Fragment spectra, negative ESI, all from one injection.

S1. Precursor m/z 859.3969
- s (> 30 %): 73.0293 [C3H5O2-]	101.0242 [C4H5O3-]	439.2337 [C23H35O8-]
- m (10–30 %): 71.0137 [C3H3O2-]	89.0242 [C3H5O3-]	113.0244 [C5H5O3-]	119.0347 [C4H7O4-]	161.0453 [C6H9O5-]
- w (≤ 10 %): 85.0294 [C4H5O2-]	331.1766 [C16H27O7-]
Assignment: Composition C41H63O19-; not identified further. (p = 0.93). Collision energy 27.5.

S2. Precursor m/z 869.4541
- s (> 30 %): 809.4330 [C42H65O15- (loss of C2H4O2)]
- m (10–30 %): 71.0138 [C3H3O2-]	101.0242 [C4H5O3-]
- w (≤ 10 %): 73.0296 [C3H5O2-]	89.0241 [C3H5O3-]	113.0243 [C5H5O3-]	175.1099	322.2650	453.1049 [C20H21O12-]	488.2545
Assignment: Composition C44H69O17-; not identified further. (p = 1.00). Collision energy 27.5.

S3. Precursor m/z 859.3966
- s (> 30 %): 101.0243 [C4H5O3-]	439.2338 [C23H35O8-]
- m (10–30 %): 71.0137 [C3H3O2-]	73.0293 [C3H5O2-]	85.0294 [C4H5O2-]	89.0243 [C3H5O3-]	113.0242 [C5H5O3-]	161.0454 [C6H9O5-]	331.1748	379.2118
Assignment: Composition C41H63O19-; not identified further. (p = 0.93). Collision energy 27.5.

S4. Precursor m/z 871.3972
- s (> 30 %): 71.0137 [C3H3O2-]	73.0295 [C3H5O2-]	101.0242 [C4H5O3-]	113.0243 [C5H5O3-]	419.2808 [C25H39O5-]	767.3882 [C39H59O15-]	785.3936	827.4081 [C41H63O17- (loss of CO2)]
- m (10–30 %): 89.0244 [C3H5O3-]	203.0557 [C8H11O6-]
Assignment: Likely formula C42H64O19 ([M-H]-, ion C42H63O19-). (p = 0.96). Collision energy 27.5.

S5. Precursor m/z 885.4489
- s (> 30 %): 825.4271 [C42H65O16- (loss of C2H4O2)]
- m (10–30 %): 71.0137 [C3H3O2-]	89.0242 [C3H5O3-]	101.0242 [C4H5O3-]	113.0241 [C5H5O3-]	501.3239 [C30H45O6-]
- w (≤ 10 %): 73.0294 [C3H5O2-]	85.0294 [C4H5O2-]	161.0454 [C6H9O5-]	841.4070
Assignment: Likely formula C42H66O16 ([M+CH3COO]-, ion C44H69O18-). (p = 0.94). Collision energy 27.5.

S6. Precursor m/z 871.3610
- s (> 30 %): 101.0242 [C4H5O3-]	827.3702 [C40H59O18- (loss of CO2)]
- m (10–30 %): 71.0137 [C3H3O2-]	89.0241 [C3H5O3-]	113.0242 [C5H5O3-]	299.2015 [C20H27O2-]	767.3445
- w (≤ 10 %): 85.0294 [C4H5O2-]	119.0343 [C4H7O4-]	161.0452 [C6H9O5-]
Assignment: Likely formula C41H60O20 ([M-H]-, ion C41H59O20-). (p = 0.95). Collision energy 27.5.

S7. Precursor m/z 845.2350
- s (> 30 %): 161.0243 [C9H5O3-]	179.0349 [C9H7O4-]	341.0875 [C15H17O9-]	503.1409 [C21H27O14-]
- m (10–30 %): 135.0451 [C8H7O2-]
- w (≤ 10 %): 66.9109	133.9581	189.0763	482.7893
Assignment: Composition C36H45O23-; not identified further. (p = 0.97). Collision energy 27.5.

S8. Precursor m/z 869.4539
- s (> 30 %): 809.4328 [C42H65O15- (loss of C2H4O2)]
- m (10–30 %): 71.0137 [C3H3O2-]	89.0242 [C3H5O3-]	101.0242 [C4H5O3-]
- w (≤ 10 %): 73.0295 [C3H5O2-]	113.0241 [C5H5O3-]	161.0453 [C6H9O5-]	183.1857	541.0388	624.8613
Assignment: Composition C44H69O17-; not identified further. (p = 1.00). Collision energy 27.5.

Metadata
Source given for the study: Selaginella moellendorffii
MS platform: Q Exactive
Dataset: Reference metabolome of Selaginella moellendorffii, several tissues, redundant spectra removed
